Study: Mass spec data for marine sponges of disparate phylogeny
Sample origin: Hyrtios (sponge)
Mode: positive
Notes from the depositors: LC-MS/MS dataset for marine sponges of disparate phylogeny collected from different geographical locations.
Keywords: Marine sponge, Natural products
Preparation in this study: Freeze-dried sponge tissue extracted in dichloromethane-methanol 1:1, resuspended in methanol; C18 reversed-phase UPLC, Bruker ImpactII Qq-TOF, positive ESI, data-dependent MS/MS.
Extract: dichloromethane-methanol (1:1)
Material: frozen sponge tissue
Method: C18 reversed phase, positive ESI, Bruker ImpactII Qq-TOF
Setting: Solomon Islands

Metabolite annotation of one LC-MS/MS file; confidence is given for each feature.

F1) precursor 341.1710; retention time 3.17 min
341.1712	100	precursor
282.1227	38	C16H16N3O2+ (loss of CH5N3)
157.0752	7	C10H9N2+
185.0693	7
283.1255	7
212.0804	6
165.0658	6	C8H9N2O2+
240.0755	5	C13H10N3O2+
Result: Likely formula C17H20N6O2 ([M+H]+, ion C17H21N6O2+).
Structure candidates for C17H20N6O2 [M+H]+, most likely first: N=C(N)NCCCC1NC(=O)C(=Cc2c[nH]c3ccccc23)NC1=O (in silico) 22% | not listed 78%

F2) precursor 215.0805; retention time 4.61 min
215.0807	100	precursor
200.0575	70
172.0624	36
183.0550	14	C11H7N2O+ (loss of CH4O)
201.0631	13
156.0442	6	C10H6NO+ (loss of C2H5NO)
145.0520	4
173.0652	4
155.0608	4	C10H7N2+ (loss of C2H4O2)
Result: Likely formula C12H10N2O2 ([M+H]+, ion C12H11N2O2+).
Structure candidates for C12H10N2O2 [M+H]+, most likely first: 1-methoxy-2,9-dihydropyrido[3,4-b]indol-7-one, COc1[nH]ccc2c1[nH]c1cc(=O)ccc12 10% | COc1nccc2c1[nH]c1ccc(O)cc12 (in silico) 6% | not listed 84%

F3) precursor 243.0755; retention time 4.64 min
183.0546	100	C11H7N2O+ (loss of C2H4O2)
243.0759	70	precursor
201.0654	29	C11H9N2O2+ (loss of C2H2O)
184.0578	12
156.0438	11	C10H6NO+ (loss of C3H5NO2)
211.0487	6	C12H7N2O2+ (loss of CH4O)
229.0605	6	C12H9N2O3+ (loss of CH2)
155.0599	5	C10H7N2+ (loss of C3H4O3)
202.0685	4
120.0803	2
Result: Likely formula C13H10N2O3 ([M+H]+, ion C13H11N2O3+). Class: Harmala alkaloids.
Structure candidates for C13H10N2O3 [M+H]+, most likely first: Begonanline, COC(=O)c1nccc2c1[nH]c1ccc(O)cc12 24% | methyl 4-oxo-1,5-dihydropyrido[3,2-b]indole-2-carboxylate, COC(=O)c1cc(=O)c2[nH]c3ccccc3c2[nH]1 4% | 4-hydroxy-1-methoxycarbonyl-beta-carboline, COC(=O)c1ncc(O)c2c1[nH]c1ccccc12 4% | not listed 68%
